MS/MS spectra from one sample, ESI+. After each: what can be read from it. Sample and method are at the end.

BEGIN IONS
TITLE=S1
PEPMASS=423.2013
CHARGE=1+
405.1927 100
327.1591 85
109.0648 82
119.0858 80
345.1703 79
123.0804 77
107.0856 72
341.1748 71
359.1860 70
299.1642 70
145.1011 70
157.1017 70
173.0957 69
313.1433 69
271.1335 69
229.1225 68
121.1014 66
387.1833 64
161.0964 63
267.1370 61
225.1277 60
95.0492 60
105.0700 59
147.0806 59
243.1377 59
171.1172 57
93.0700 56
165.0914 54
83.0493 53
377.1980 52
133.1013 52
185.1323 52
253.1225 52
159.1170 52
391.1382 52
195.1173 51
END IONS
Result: Fragment formulas: 405.1927 C22H29O7+, 327.1591 C20H23O4+, 109.0648 C7H9O+. Composition C22H31O8+; not identified further. (p = 1.00). tR 6.7 min.

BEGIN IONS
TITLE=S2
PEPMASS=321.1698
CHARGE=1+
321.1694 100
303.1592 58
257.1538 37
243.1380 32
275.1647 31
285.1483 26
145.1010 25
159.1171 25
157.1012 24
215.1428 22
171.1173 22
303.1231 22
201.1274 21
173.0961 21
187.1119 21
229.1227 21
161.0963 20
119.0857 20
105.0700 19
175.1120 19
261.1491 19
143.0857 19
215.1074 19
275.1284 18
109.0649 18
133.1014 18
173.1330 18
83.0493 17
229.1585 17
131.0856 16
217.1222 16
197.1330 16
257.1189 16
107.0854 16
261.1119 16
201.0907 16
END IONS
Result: Fragments: 303.1592 C18H23O4+, 257.1538 C17H21O2+. Composition C18H25O5+; not identified further. (p = 1.00). tR 6.7 min.

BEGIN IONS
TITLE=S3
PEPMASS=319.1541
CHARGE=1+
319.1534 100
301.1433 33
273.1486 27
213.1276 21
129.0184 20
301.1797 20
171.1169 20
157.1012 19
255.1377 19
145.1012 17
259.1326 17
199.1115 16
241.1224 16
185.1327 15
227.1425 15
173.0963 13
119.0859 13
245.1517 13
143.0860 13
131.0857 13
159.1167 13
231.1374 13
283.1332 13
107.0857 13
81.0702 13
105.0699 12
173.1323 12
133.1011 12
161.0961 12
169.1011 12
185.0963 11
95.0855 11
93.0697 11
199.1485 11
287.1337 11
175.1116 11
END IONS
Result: Composition C18H23O5+; not identified further. (p = 1.00). tR 6.6 min.

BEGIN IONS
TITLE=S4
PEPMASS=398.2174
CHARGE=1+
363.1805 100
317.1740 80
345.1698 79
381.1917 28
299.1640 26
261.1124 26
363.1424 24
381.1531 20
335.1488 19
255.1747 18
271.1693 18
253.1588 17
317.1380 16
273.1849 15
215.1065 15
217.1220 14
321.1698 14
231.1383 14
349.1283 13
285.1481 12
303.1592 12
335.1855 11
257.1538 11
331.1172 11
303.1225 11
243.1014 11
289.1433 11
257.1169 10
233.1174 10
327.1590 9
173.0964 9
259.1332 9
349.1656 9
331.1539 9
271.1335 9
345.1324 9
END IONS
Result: Ion C20H32NO7+, likely [M+NH4]+ of C20H28O7; structure open. (p = 0.99). tR 6.5 min.

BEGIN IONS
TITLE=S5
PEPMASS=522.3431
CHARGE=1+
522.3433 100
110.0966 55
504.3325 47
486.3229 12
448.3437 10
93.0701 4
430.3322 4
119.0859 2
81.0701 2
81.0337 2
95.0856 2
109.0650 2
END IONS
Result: Assigned ions: 504.3325 C29H46NO6+, 110.0966 C7H12N+. Composition C29H48NO7+; not identified further. (p = 1.00). tR 6.7 min.

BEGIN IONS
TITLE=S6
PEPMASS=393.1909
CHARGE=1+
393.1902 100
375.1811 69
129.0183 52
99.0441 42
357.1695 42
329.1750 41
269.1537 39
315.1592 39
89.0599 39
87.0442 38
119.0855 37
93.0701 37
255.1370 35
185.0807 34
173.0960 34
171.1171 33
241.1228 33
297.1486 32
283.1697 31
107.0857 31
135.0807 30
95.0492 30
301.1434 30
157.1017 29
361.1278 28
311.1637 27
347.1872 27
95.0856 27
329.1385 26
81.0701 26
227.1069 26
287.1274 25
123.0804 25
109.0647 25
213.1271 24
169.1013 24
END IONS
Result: Peaks explained: 375.1811 C21H27O6+, 357.1695 C21H25O5+, 129.0183 C5H5O4+, 99.0441 C5H7O2+. Composition C21H29O7+; not identified further. (p = 0.99). tR 6.6 min.

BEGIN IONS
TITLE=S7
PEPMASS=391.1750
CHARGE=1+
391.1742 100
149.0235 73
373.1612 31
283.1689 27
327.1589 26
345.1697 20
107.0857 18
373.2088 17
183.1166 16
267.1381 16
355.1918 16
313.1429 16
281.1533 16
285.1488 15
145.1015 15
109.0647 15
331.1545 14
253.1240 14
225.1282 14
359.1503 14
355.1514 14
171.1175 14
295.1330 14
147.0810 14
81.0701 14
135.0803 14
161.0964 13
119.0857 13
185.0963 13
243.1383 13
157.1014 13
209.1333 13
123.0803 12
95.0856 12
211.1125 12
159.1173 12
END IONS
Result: Fragment formulas: 345.1697 C20H25O5+, 327.1589 C20H23O4+, 283.1689 C19H23O2+, 149.0235 C8H5O3+. Composition C21H27O7+; not identified further. (p = 1.00). tR 6.7 min.

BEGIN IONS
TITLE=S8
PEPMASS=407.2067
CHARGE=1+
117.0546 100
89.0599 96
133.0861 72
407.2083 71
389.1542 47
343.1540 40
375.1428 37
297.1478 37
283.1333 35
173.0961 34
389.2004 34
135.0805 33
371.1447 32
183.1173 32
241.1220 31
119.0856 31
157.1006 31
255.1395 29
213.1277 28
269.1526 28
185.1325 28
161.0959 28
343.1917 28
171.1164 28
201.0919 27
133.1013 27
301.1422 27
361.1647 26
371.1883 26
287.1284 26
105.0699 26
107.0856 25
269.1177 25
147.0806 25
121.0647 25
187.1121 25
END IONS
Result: Ion C22H31O7+, likely [M+H]+ of C22H30O7; structure open. (p = 0.93). tR 6.6 min.

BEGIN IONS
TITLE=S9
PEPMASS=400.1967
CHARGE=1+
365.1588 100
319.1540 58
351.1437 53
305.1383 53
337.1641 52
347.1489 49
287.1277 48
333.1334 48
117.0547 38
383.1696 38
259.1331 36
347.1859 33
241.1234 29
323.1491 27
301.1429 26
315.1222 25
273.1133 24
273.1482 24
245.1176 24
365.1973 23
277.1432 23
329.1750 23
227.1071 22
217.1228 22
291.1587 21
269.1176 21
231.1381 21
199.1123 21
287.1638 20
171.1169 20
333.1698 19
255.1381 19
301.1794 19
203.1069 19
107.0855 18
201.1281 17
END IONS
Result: Ion C19H30NO8+, likely [M+NH4]+ of C19H26O8; structure open. (p = 0.97). tR 6.6 min.

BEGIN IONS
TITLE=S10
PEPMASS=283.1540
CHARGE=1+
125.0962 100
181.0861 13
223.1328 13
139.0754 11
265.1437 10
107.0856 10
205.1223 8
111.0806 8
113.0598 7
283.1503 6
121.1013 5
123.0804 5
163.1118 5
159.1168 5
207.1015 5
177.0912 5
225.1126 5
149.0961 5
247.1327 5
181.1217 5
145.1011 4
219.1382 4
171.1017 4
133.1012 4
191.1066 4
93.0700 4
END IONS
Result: Assigned ions: 223.1328 C13H19O3+, 181.0861 C10H13O3+, 139.0754 C8H11O2+, 125.0962 C8H13O+. Composition C15H23O5+; not identified further. (p = 1.00). tR 6.6 min.

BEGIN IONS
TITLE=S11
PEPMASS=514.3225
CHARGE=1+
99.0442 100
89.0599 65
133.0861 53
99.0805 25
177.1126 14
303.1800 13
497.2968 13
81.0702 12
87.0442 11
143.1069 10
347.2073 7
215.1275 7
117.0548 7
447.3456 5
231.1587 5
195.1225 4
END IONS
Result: Assigned ions: 133.0861 C6H13O3+, 99.0442 C5H7O2+, 89.0599 C4H9O2+. Ion C23H48NO11+, likely [M+NH4]+ of C23H44O11; structure open. (p = 0.96). tR 6.5 min.

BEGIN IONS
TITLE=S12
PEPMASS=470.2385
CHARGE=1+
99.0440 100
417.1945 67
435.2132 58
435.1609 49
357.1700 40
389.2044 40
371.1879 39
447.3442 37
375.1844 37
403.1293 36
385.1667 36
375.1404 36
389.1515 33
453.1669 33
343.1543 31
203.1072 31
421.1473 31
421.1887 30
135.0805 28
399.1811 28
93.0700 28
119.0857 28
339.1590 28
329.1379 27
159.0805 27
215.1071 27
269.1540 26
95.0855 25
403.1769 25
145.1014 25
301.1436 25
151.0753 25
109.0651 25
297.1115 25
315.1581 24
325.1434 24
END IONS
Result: Main product ions: 357.1700 C21H25O5+, 99.0440 C5H7O2+. Composition C23H36NO9+; not identified further. (p = 0.97). tR 6.5 min.

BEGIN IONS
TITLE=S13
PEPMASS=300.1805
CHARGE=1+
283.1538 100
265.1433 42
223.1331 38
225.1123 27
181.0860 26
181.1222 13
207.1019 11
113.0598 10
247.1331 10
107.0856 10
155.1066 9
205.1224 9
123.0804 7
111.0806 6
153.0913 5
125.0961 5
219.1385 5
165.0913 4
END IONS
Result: Fragment formulas: 283.1538 C15H23O5+, 265.1433 C15H21O4+, 223.1331 C13H19O3+. Ion C15H26NO5+, likely [M+NH4]+ of C15H22O5; structure open. (p = 0.99). tR 6.6 min.

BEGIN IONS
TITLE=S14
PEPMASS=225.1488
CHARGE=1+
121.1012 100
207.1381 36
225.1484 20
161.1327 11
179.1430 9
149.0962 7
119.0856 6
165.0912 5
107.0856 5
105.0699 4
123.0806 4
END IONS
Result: Peaks explained: 207.1381 C13H19O2+, 121.1012 C9H13+. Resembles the [M+H]+ spectrum of 2-Methyl-3-methoxy-4-phenylbutyric acid (COC(Cc1ccccc1)C(C)C(=O)O, m/z 209.1172); the precursor differs by +CH4. 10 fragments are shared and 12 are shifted. That gives C13H20O3 ([M+H]+). Treat the relationship as a lead only. tR 6.6 min.

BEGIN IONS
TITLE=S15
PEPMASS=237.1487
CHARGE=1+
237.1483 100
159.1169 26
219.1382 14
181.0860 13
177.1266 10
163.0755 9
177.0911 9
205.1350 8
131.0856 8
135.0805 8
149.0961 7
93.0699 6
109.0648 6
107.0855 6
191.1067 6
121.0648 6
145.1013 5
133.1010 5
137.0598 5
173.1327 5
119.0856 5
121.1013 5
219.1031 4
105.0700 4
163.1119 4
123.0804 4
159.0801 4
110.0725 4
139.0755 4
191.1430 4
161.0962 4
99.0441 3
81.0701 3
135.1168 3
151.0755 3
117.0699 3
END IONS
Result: Peaks explained: 219.1382 C14H19O2+, 181.0860 C10H13O3+, 177.0911 C11H13O2+, 163.0755 C10H11O2+, 159.1169 C12H15+, 131.0856 C10H11+. Ion C14H21O3+, likely [M+H]+ of C14H20O3; structure open. (p = 0.89). tR 6.6 min.

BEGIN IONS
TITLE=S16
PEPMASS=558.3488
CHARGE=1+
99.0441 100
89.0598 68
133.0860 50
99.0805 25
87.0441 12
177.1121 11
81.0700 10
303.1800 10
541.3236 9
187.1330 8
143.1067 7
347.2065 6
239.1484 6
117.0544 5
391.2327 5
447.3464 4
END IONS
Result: Peaks explained: 133.0860 C6H13O3+, 99.0805 C6H11O+, 99.0441 C5H7O2+, 89.0598 C4H9O2+. Ion C25H52NO12+, likely [M+NH4]+ of C25H48O12; structure open. (p = 0.99). tR 6.6 min.

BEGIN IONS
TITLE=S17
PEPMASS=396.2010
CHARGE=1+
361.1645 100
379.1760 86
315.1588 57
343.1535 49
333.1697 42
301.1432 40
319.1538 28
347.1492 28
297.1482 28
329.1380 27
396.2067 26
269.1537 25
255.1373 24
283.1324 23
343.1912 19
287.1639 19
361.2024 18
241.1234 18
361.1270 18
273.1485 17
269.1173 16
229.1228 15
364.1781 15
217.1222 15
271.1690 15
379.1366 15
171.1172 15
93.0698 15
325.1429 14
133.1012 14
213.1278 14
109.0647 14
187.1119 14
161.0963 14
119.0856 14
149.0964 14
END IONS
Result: Ion C20H30NO7+, likely [M+NH4]+ of C20H26O7; structure open. (p = 0.96). tR 6.7 min.

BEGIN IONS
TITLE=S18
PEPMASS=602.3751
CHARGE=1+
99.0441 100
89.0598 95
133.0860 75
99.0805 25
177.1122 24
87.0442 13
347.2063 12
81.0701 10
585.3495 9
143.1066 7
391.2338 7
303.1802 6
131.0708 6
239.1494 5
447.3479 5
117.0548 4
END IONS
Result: Fragments: 133.0860 C6H13O3+, 99.0805 C6H11O+, 99.0441 C5H7O2+, 89.0598 C4H9O2+. Ion C27H56NO13+, likely [M+NH4]+ of C27H52O13; structure open. (p = 1.00). tR 6.7 min.

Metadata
Study organism: Coral reef
This injection: setting: coral reef, Mo'orea (mesocosm incubation); material: seawater exudate (dissolved organic matter)
Dataset: IIN - Coral Reef Metabolites Moorea
